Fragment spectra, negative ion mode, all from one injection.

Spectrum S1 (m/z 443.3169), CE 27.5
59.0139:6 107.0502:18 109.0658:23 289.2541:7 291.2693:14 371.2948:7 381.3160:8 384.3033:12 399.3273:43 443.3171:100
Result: Fragments: 399.3273 C27H43O2-, 109.0658 C7H9O-. Ion formula C28H43O4-; adduct and structure open.

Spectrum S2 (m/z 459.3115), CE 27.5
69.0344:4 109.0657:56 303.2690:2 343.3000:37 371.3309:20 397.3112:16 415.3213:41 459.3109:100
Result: C28H43O5-; most likely C28H44O5 as [M-H]-. No structure assigned.

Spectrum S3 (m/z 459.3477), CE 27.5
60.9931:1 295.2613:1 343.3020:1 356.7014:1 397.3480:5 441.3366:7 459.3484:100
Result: Ion formula C29H47O4-; adduct and structure open.

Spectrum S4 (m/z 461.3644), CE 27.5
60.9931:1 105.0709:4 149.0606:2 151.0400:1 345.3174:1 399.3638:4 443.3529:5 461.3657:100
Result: Fragment formulas: 443.3529 C29H47O3-, 399.3638 C28H47O-, 149.0606 C9H9O2-, 105.0709 C8H9-. Best ion formula, uncertain: C29H49O4-.

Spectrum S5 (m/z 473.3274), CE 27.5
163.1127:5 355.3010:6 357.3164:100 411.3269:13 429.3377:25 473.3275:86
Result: Best ion formula, uncertain: C29H45O5-.

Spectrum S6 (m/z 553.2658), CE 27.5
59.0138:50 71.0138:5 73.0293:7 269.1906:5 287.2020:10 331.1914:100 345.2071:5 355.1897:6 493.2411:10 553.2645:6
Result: C28H41O11-; most likely C26H38O9 as [M+CH3COO]-. No structure assigned. Class: Prenol lipids.
Candidates for C26H38O9 [M+CH3COO]-, with the chance of each: 8% Paniculoside III, C=C1C(=O)C23CCC4C(C)(C(=O)OC5OC(CO)C(O)C(O)C5O)CCCC4(C)C2C(O)CC1C3 | 5% C=C1C(=O)C23CCC4C(C)(C(=O)OC5OC(CO)C(O)C(O)C5O)CCCC4(C)C2(O)CCC1C3 | 87% not listed

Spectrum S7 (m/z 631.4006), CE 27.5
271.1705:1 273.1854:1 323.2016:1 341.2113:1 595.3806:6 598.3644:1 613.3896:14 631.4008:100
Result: Fragment formulas: 613.3896 C40H53O5-, 595.3806 C40H51O4-, 273.1854 C18H25O2-, 271.1705 C18H23O2-. C40H55O6-; most likely C40H56O6 as [M-H]-. No structure assigned.
Candidates for C40H56O6 [M-H]-, with the chance of each: 11% CC(CC(O)C1OC1(C)C1CCCC1)C1=C2CCC3C4(C)CC(c5cccc(O)c5)C(=O)C(C)(C)C4C(O)CC3(C)C2(C)CC1=O | 89% not listed

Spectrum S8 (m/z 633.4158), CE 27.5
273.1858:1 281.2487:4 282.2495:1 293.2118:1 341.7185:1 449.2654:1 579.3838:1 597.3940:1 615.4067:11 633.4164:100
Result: Fragment formulas: 615.4067 C40H55O5-, 597.3940 C40H53O4-, 281.2487 C18H33O2-, 273.1858 C18H25O2-. Best ion formula, uncertain: C40H57O6-.

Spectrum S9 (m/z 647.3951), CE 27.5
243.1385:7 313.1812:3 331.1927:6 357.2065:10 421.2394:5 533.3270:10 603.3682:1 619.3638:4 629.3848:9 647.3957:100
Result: Peaks explained: 533.3270 C34H45O5-, 357.2065 C22H29O4-. Best ion formula, uncertain: C40H55O7-.

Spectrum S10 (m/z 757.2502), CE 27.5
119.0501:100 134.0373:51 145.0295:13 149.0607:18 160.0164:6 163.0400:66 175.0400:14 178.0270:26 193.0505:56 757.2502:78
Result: Assigned ions: 163.0400 C9H7O3-, 119.0501 C8H7O-. C41H41O14-; most likely C41H42O14 as [M-H]-. No structure assigned.
Candidates for C41H42O14 [M-H]-, with the chance of each: 8% COc1cc(C=CC(=O)OCC=Cc2cc(OC)c(OC(COC(=O)C=Cc3ccc(O)c(OC)c3)C(O)c3ccc(O)c(OC)c3)c(OC)c2)ccc1O | 4% COc1cc(C=CC(=O)OCC2C(c3cc(OC)c(O)c(OC)c3)OC(c3cc(OC)c(O)c(OC)c3)C2COC(=O)C=Cc2ccc(O)cc2)ccc1O (in silico) | 88% not listed

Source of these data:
Source given for the study: Oryza sativa
MS platform: Q Exactive
Data set: Reference metabolome of Oryza sativa, several tissues, redundant spectra removed
